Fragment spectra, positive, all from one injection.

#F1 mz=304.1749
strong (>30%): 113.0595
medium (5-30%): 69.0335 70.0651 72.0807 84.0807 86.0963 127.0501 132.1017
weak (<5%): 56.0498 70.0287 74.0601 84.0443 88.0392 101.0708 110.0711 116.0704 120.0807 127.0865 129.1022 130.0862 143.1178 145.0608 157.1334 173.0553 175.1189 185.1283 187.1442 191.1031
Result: Fragment formulas: 113.0595 C6H9O2+, 69.0335 C4H5O+. The ion is C14H26NO6+. Likely class: Carboxylic acids and derivatives. Confidence 0.98. Observed at 1.1 min.

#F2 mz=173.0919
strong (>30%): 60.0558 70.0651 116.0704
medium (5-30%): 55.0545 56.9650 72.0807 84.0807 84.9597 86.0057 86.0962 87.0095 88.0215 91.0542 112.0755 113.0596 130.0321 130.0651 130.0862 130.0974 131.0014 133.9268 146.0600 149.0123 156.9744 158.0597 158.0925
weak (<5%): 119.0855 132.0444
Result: Fragments: 116.0704 C5H10NO2+, 112.0755 C6H10NO+, 86.0962 C5H12N+, 84.0807 C5H10N+, 72.0807 C4H10N+, 70.0651 C4H8N+. C7H13N2O3+; most likely C7H12N2O3 as [M+H]+. No structure assigned. Likely class: Carboxylic acids and derivatives. Confidence 0.91. Observed at 1.3 min.
Chance of each structure for C7H12N2O3 [M+H]+: 0.28 Glycyl-L-proline, NCC(=O)N1CCCC1C(=O)O; 0.72 something else

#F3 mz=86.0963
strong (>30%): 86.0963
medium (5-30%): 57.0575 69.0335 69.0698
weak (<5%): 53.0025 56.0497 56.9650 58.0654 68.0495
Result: Fragment formulas: 69.0698 C5H9+, 58.0654 C3H8N+, 56.0497 C3H6N+. The ion is C5H12N+. Confidence 1.00. Observed at 1.0 min.

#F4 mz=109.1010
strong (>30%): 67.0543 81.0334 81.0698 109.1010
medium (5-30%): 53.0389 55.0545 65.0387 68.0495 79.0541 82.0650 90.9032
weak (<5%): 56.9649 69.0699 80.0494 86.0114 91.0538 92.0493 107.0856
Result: Fragment formulas: 81.0698 C6H9+, 67.0543 C5H7+. The ion is C8H13+. May be an in-source fragment. Confidence 1.00. Observed at 1.2 min.

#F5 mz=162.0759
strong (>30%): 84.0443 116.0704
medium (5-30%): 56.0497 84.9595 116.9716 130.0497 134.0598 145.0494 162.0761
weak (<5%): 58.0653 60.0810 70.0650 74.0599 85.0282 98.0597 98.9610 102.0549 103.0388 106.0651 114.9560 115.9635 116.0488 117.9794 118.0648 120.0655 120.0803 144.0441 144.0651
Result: C6H11NO4, [M+H]+: Glutamic acid gamma methyl ester or an isomer (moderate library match). O=C(O)C(N)CCC(=O)OC. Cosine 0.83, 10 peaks. Observed at 1.2 min.

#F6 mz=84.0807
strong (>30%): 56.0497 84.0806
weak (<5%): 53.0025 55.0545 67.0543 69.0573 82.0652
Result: The ion is C5H10N+. Confidence 1.00. Observed at 0.9 min.

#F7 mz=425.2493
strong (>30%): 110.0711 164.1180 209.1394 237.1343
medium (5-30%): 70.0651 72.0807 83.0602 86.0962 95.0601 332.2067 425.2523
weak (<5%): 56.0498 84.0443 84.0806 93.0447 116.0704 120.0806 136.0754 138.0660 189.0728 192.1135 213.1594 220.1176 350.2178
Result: C19H33N6O5+; most likely C19H32N6O5 as [M+H]+. No structure assigned. Likely class: Polypeptides. Confidence 1.00. Observed at 1.1 min.
Chance of each structure for C19H32N6O5 [M+H]+: 0.14 CC(C)CC(NC(=O)C(NC(=O)C(N)Cc1cnc[nH]1)C(C)C)C(=O)NCC(=O)O (in silico); 0.05 CCC(C)C(NC(=O)C(NC(=O)C(N)Cc1cnc[nH]1)C(C)C)C(=O)NCC(=O)O (in silico); 0.81 something else

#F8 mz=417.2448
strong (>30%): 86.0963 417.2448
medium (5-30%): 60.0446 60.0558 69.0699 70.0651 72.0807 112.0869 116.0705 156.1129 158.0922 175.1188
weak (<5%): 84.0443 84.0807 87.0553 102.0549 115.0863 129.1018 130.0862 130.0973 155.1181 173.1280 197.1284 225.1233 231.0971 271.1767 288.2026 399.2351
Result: C17H33N6O6+; most likely C17H32N6O6 as [M+H]+. No structure assigned. Likely class: Polypeptides. Confidence 1.00. Observed at 1.1 min.

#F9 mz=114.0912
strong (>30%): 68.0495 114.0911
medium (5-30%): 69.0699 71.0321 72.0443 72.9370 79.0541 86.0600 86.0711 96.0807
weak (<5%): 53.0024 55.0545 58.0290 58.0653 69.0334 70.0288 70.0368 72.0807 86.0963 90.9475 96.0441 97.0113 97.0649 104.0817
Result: Fragment formulas: 79.0541 C6H7+, 69.0699 C5H9+, 68.0495 C4H6N+. The ion is C6H12NO+. May be an in-source fragment. Confidence 1.00. Observed at 1.0 min.

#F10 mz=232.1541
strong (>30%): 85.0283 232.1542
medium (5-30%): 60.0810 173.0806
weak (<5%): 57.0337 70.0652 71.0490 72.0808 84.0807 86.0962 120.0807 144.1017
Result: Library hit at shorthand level: CAR 4:0 | C11H22NO4 | [M]+. Class: acylcarnitine. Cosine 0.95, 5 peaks. Observed at 1.3 min.

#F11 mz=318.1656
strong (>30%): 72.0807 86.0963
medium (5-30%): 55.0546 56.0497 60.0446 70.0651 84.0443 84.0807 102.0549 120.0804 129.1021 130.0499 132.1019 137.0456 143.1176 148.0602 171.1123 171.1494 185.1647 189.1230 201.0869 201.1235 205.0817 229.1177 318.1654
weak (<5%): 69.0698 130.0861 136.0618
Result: C13H24N3O6+; most likely C13H23N3O6 as [M+H]+. No structure assigned. Confidence 0.95. Observed at 0.9 min.
Chance of each structure for C13H23N3O6 [M+H]+: 0.09 Ala-Val-Glu, CC(N)C(=O)NC(C(=O)NC(CCC(=O)O)C(=O)O)C(C)C; 0.07 Val-Ala-Glu, CC(NC(=O)C(N)C(C)C)C(=O)NC(CCC(=O)O)C(=O)O; 0.03 Gly-Ile-Glu, CCC(C)C(NC(=O)CN)C(=O)NC(CCC(=O)O)C(=O)O; 0.81 something else

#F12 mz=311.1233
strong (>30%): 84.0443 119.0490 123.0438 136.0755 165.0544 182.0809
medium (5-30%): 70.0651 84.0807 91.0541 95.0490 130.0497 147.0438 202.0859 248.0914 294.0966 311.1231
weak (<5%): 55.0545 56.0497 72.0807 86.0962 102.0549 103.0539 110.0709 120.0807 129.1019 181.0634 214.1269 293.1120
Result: [M+H]+, C14H18N2O6, NC(CCC(=O)NC(Cc1ccc(O)cc1)C(=O)O)C(=O)O, Glutamyltyrosine [level 2]. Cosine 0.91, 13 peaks. Observed at 1.0 min.

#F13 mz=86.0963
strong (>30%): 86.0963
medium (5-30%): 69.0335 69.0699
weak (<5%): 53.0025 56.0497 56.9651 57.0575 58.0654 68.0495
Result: The ion is C5H12N+. May be an in-source fragment. Confidence 1.00. Observed at 1.3 min.

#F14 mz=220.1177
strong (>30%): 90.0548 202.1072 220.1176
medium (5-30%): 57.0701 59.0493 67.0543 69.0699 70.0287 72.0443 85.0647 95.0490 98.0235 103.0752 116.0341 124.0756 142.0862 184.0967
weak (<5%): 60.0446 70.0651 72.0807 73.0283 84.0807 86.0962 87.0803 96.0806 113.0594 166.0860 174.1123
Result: Putatively pantothenic acid (C9H17NO5, [M+H]+): CC(C)(CO)C(O)C(=O)NCCC(=O)O. (Organic oxygen compounds / Organooxygen compounds). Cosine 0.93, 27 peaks. Observed at 0.9 min.

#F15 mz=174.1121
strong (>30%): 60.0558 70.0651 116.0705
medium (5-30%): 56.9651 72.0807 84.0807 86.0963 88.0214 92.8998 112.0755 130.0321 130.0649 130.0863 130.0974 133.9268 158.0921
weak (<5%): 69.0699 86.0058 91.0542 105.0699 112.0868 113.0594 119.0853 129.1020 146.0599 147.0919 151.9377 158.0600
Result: The ion is C8H16NO3+. Likely class: Carboxylic acids and derivatives. Confidence 0.97. Observed at 1.1 min.

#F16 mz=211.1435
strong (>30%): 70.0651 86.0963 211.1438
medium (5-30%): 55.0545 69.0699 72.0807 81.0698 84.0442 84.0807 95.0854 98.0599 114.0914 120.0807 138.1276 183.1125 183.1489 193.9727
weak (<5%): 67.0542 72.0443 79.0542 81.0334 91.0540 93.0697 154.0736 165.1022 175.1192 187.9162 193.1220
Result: The ion is C11H19N2O2+. Likely class: Carboxylic acids and derivatives. Confidence 1.00. Observed at 1.2 min.

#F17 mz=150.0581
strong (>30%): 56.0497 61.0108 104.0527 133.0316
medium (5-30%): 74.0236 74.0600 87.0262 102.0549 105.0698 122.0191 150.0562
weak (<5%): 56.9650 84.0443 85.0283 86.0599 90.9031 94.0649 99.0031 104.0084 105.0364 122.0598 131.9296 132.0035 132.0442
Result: Losses: H3N (ammonia) to 133.0316, CH2O2 (formic acid (or H2O + CO)) to 104.0527, CH4S (methanethiol) to 102.0549. [M+H]+, C5H11NO2S, CSCCC(N)C(=O)O, Methionine [level 2]. Compound class: Organic acids and derivatives > Carboxylic acids and derivatives. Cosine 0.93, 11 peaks. Observed at 1.3 min.

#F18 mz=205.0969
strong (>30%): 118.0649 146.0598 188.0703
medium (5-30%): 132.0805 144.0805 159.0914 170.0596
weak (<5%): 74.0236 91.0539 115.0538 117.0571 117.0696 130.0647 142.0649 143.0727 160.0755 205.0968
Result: C11H12N2O2, seen as [M+H]+. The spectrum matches Tryptophan, NC(Cc1c[nH]c2ccccc12)C(=O)O (MSI level 2). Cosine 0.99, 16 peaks. Observed at 1.1 min.

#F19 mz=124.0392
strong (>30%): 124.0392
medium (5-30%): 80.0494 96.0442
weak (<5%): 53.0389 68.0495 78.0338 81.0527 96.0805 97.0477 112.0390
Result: nicotinic acid, C6H5NO2, [M+H]+, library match (level 2). SMILES O=C(O)c1cccnc1 The isomer Isonicotinic acid (O=C(O)c1ccncc1) fits about as well. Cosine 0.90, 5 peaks. Observed at 1.0 min.

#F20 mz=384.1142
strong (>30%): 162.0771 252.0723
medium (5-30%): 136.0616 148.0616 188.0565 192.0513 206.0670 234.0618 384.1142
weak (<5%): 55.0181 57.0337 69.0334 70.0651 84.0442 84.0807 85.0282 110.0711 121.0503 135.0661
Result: Main product ions: 252.0723 C9H10N5O4+, 162.0771 C7H8N5+. S-N6-succinyladenosine, C14H17N5O8, [M+H]+, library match (level 2). SMILES O=C(O)CC(Nc1ncnc2c1ncn2C1OC(CO)C(O)C1O)C(=O)O. Belongs to Nucleosides, nucleotides, and analogues / Purine nucleosides. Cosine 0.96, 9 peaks. Observed at 1.3 min.

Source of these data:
Species: Mus musculus
Acquired on: Q Exactive
Run details: distance from anus: 15 cm; method: C8 reverse phase, positive mode, Q Exactive ddMS2; setting: ileum; material: small intestine tissue; health: healthy; treatment: uninfected control; time: 89 days post infection
Title: Mice GIMap Small-Intestine Positive
